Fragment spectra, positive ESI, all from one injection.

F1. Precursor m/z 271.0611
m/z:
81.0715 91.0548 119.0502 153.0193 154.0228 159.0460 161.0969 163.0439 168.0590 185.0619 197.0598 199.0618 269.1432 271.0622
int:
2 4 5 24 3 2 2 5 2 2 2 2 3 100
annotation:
- [C7H7+] [C8H7O+] [C7H5O4+] - - - - - - [C13H9O2+ (loss of C2H2O3)] - - [C15H11O5+ precursor]
What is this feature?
Ion formula C15H11O5+; adduct and structure open. Retention 203 s.

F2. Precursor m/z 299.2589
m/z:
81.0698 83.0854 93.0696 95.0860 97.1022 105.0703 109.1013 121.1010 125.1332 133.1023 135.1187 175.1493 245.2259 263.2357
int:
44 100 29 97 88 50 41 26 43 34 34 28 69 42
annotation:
[C6H9+] [C6H11+] [C7H9+] [C7H11+] [C7H13+] [C8H9+] [C8H13+] [C9H13+] [C9H17+] [C10H13+] - - - -
Identity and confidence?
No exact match. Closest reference: FA 18:2 ([M+H]+ 281.2475), shifted by +18.0106 (+H2O). Ion formula C18H35O3+. Likely change: water added: a hydrated form, or a less dehydrated ion of the same compound. The link is tentative. Retention 324 s.

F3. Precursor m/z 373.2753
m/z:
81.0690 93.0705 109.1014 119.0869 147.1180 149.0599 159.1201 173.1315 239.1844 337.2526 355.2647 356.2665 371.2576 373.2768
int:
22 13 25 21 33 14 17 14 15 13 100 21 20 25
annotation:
- [C7H9+] [C8H13+] [C9H11+] [C11H15+] [C9H9O2+] - - - [C24H33O+ (loss of 2 H2O)] [C24H35O2+ (loss of H2O)] - - [C24H37O3+ precursor]
Best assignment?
Ion formula C24H37O3+; adduct and structure open. Likely class: Steroids and steroid derivatives. Retention 228 s.

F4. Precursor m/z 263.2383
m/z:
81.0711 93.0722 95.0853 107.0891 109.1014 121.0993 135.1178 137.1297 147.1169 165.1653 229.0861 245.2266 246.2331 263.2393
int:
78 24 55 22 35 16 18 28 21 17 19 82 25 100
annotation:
[C6H9+] - [C7H11+] - [C8H13+] - [C10H15+] - [C11H15+] [C12H21+ (loss of C6H10O)] - [C18H29+ (loss of H2O)] - [C18H31O+ precursor]
What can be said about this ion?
Ion formula C18H31O+; adduct and structure open. May be an in-source fragment. Retention 261 s.

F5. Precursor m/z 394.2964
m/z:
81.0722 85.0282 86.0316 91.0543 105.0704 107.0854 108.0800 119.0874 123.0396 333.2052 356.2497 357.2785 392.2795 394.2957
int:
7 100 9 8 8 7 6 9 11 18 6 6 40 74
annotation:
- [C4H5O2+] - [C7H7+] [C8H9+] [C8H11+] - - - - - - - [C23H40NO4+ precursor]
What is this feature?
Ion formula C23H40NO4+; adduct and structure open. Retention 266 s.

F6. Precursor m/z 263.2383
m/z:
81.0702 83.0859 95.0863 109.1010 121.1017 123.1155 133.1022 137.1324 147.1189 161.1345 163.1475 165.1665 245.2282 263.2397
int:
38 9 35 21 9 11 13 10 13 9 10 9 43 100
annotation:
[C6H9+] [C6H11+] [C7H11+] [C8H13+] [C9H13+] - [C10H13+] [C10H17+] - - - - [C18H29+ (loss of H2O)] [C18H31O+ precursor]
Which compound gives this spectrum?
Ion formula C18H31O+; adduct and structure open. Retention 328 s.

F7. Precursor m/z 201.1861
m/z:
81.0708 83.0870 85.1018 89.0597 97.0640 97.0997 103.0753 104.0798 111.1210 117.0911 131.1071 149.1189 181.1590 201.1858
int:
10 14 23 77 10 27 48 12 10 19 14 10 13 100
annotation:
[C6H9+] - [C6H13+] - - - [C5H11O2+ (loss of C7H14)] - - [C6H13O2+ (loss of C6H12)] [C7H15O2+ (loss of C5H10)] - - [C12H25O2+ precursor]
Annotation?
Ion formula C12H25O2+; adduct and structure open. Retention 338 s.
Chance of each structure for C12H24O2 [M+H]+: Dodecanoic acid, CCCCCCCCCCCC(=O)O, p=0.30 | Methyl undecanoate, CCCCCCCCCCC(=O)OC, p=0.08 | other, p=0.62

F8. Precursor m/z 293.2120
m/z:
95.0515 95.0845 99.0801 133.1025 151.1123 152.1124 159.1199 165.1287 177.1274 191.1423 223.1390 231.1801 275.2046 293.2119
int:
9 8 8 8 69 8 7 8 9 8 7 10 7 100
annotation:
- - [C6H11O+] [C10H13+] [C10H15O+] - - [C11H17O+] [C12H17O+] - - - - [C18H29O3+ precursor]
What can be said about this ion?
Ion formula C18H29O3+; adduct and structure open. Retention 296 s.
Chance of each structure for C18H28O3 [M+H]+: Mueggelone, CCC=CCC1OC1C=CC1CCCCCCCC(=O)O1, p=0.14 | 12,13(S)-EOTrE, CCC=CCC1OC1=CC=CCCCCCCCC(=O)O, p=0.13 | other, p=0.73

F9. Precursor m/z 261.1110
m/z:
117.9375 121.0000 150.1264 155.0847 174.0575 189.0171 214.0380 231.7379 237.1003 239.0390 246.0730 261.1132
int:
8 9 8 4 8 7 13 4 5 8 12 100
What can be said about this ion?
No confident match or formula. Retention 312 s.

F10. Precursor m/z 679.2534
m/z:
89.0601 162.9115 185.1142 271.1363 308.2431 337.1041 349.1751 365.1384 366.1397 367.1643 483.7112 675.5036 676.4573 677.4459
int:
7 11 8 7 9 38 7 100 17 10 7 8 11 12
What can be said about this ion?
Not annotated. Retention 460 s.

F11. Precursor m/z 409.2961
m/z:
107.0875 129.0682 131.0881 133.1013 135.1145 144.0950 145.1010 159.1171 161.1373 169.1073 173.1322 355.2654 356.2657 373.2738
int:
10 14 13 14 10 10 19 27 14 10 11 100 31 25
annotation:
- - - [C10H13+] - - [C11H13+] [C12H15+] - - - [C24H35O2+ (loss of 3 H2O)] - [C24H37O3+ (loss of 2 H2O)]
Identity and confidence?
Ion formula C24H41O5+; adduct and structure open. Likely class: Steroids and steroid derivatives. Retention 229 s.

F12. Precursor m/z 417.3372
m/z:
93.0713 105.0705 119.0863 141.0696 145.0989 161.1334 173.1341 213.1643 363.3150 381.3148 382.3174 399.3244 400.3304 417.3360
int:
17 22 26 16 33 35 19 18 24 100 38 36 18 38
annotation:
[C7H9+] [C8H9+] [C9H11+] [C11H9+] - [C12H17+] [C13H17+] [C16H21+] - [C27H41O+ (loss of 2 H2O)] - - - [C27H45O3+ precursor]
Best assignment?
Ion formula C27H45O3+; adduct and structure open. Retention 242 s.
Chance of each structure for C27H44O3 [M+H]+: Calcitriol, C=C1C(=CC=C2CCCC3(C)C2CCC3C(C)CCCC(C)(C)O)CC(O)CC1O, p=0.23 | Secalciferol, C=C1CCC(O)CC1=CC=C1CCCC2(C)C1CCC2C(C)CCC(O)C(C)(C)O, p=0.10 | Tacalcitol, C=C1C(=CC=C2CCCC3(C)C2CCC3C(C)CCC(O)C(C)C)CC(O)CC1O, p=0.07 | other, p=0.60

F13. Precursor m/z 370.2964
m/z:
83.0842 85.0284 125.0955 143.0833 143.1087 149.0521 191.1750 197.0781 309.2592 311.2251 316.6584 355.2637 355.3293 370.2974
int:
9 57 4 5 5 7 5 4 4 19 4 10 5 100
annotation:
- [C4H5O2+] - - - - - - - - - - - [C21H40NO4+ precursor]
Best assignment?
Ion formula C21H40NO4+; adduct and structure open. Retention 266 s.

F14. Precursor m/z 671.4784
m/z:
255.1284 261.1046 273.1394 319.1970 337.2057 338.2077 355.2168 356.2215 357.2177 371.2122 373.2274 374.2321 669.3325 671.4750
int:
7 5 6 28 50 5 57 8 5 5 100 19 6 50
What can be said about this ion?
No confident match or formula. Retention 261 s.

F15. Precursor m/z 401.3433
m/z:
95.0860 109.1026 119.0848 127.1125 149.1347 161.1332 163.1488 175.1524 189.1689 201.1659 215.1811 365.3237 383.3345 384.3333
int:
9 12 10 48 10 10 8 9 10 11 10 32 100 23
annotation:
[C7H11+] [C8H13+] - [C8H15O+] - [C12H17+] [C12H19+] - - - [C16H23+] [C27H41+ (loss of 2 H2O)] [C27H43O+ (loss of H2O)] -
Best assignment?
Ion formula C27H45O2+; adduct and structure open. This ion alone may not settle the call. Retention 280 s.

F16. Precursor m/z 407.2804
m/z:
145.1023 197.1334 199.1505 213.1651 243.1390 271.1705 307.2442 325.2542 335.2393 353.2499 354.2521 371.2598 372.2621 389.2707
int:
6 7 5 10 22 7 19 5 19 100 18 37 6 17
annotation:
[C11H13+] [C15H17+] - [C16H21+] - - [C23H31+] [C23H33O+ (loss of CH6O4)] [C24H31O+ (loss of H8O4)] [C24H33O2+ (loss of 3 H2O)] - [C24H35O3+ (loss of 2 H2O)] - [C24H37O4+ (loss of H2O)]
Identity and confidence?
3-alpha-7-beta-12-keto, C24H38O5, [M+H]+, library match (level 2). SMILES O=C1CC2C(C(O)CC3CC(O)CCC32C)C2CCC(C(C)CCC(=O)O)C12C. Retention 220 s.

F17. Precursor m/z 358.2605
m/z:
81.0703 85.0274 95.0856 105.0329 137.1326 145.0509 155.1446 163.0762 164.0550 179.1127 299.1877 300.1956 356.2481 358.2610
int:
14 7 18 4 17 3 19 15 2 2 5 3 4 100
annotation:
[C6H9+] - [C7H11+] - [C10H17+] [C6H9O4+] [C10H19O+] [C10H11O2+] - - [C16H27O5+ (loss of C3H9N)] - - [C19H36NO5+ precursor]
Which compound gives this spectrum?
Ion formula C19H36NO5+; adduct and structure open. Retention 204 s.

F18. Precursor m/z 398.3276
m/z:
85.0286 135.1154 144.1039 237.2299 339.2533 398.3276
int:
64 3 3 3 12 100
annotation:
[C4H5O2+] - - - [C20H35O4+ (loss of C3H9N)] [C23H44NO4+ precursor]
Annotation?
Level 3: CAR 16:1 | C23H43NO4 | [M+H]+. Double-bond position and branching are not determined. Retention 299 s.

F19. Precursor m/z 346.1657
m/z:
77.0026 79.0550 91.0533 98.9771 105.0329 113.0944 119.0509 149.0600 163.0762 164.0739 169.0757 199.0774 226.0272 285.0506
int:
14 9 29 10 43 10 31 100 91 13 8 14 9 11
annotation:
- [C6H7+] - - - - - [C9H9O2+] [C10H11O2+] - - - - -
Which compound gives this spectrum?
Ion formula C19H24NO5+; adduct and structure open. Retention 303 s.

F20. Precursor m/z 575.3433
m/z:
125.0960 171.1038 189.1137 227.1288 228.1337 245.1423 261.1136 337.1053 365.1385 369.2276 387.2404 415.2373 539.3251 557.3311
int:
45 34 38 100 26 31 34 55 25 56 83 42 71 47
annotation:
[C8H13O+] - [C9H17O4+] [C12H19O4+] - - [C15H17O4+] - - [C20H33O6+] [C20H35O7+] - [C29H47O9+ (loss of 2 H2O)] -
What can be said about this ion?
Ion C29H51O11+, likely [M+H]+ of C29H50O11; structure open. Retention 265 s.

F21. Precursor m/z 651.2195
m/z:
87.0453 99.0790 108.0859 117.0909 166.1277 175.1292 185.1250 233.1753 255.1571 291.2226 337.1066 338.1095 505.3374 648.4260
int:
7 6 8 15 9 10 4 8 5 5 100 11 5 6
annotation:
[C4H7O2+] - - [C6H13O2+] - - - [C12H25O4+] [C12H24NaO4+] - [C18H18NaO5+] - - -
Annotation?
Ion formula C36H36NaO10+; adduct and structure open. Retention 469 s.

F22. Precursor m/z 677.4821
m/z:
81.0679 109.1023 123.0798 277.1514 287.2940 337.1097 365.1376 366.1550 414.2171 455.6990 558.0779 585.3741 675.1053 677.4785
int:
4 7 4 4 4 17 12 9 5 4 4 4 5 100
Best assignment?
Unassigned. Retention 393 s.

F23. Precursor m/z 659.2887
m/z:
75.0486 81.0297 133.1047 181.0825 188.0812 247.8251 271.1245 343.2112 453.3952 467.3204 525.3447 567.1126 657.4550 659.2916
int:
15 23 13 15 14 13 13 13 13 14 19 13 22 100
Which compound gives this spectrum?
Not annotated. Retention 427 s.

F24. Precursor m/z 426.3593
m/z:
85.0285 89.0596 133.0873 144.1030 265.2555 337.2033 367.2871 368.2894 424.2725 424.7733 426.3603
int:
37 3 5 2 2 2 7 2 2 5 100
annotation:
[C4H5O2+] - - [C7H14NO2+] - - [C22H39O4+ (loss of C3H9N)] - - - [C25H48NO4+ precursor]
Identity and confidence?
Level 3: CAR 18:1 | C25H47NO4 | [M+H]+. Retention 333 s.

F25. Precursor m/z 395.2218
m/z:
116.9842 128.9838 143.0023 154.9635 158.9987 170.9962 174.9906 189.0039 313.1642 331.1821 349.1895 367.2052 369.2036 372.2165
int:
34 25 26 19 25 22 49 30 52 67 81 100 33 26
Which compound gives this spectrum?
No confident match or formula. Retention 432 s.

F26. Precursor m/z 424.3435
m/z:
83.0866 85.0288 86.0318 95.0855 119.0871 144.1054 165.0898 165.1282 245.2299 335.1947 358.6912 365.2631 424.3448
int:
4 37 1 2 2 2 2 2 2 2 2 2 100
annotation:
[C6H11+] [C4H5O2+] - [C7H11+] - - - [C11H17O+] - - - - [C25H46NO4+ precursor]
Identity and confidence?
Ion formula C25H46NO4+; adduct and structure open. Retention 311 s.

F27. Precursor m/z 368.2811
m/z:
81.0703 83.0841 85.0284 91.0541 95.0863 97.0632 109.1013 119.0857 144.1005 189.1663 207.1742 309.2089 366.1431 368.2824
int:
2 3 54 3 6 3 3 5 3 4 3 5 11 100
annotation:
[C6H9+] - [C4H5O2+] [C7H7+] [C7H11+] - [C8H13+] [C9H11+] - - [C14H23O+] [C18H29O4+ (loss of C3H9N)] - [C21H38NO4+ precursor]
Annotation?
Ion formula C21H38NO4+; adduct and structure open. Retention 248 s.

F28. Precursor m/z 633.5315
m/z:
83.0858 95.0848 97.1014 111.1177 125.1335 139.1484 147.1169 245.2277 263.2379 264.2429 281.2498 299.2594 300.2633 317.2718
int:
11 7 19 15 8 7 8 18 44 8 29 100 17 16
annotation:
[C6H11+] - [C7H13+] [C8H15+] [C9H17+] [C10H19+] [C11H15+] [C18H29+] [C18H31O+] - [C18H33O2+] [C18H35O3+] - -
What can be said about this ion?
Ion formula C36H73O8+; adduct and structure open. Retention 260 s.

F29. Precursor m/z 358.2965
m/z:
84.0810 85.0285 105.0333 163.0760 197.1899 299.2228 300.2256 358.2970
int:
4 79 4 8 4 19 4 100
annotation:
[C5H10N+] [C4H5O2+] [C7H5O+] [C10H11O2+] [C13H25O+] [C17H31O4+ (loss of C3H9N)] - [C20H40NO4+ precursor]
Identity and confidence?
Ion formula C20H40NO4+; adduct and structure open. Retention 261 s.

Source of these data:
Source: Homo sapiens
MS platform: maXis
Sample metadata: treatment: antibiotic use within <6 months; clinical group: vaginal birth; extract: 90% EtOH; material: stool
Title: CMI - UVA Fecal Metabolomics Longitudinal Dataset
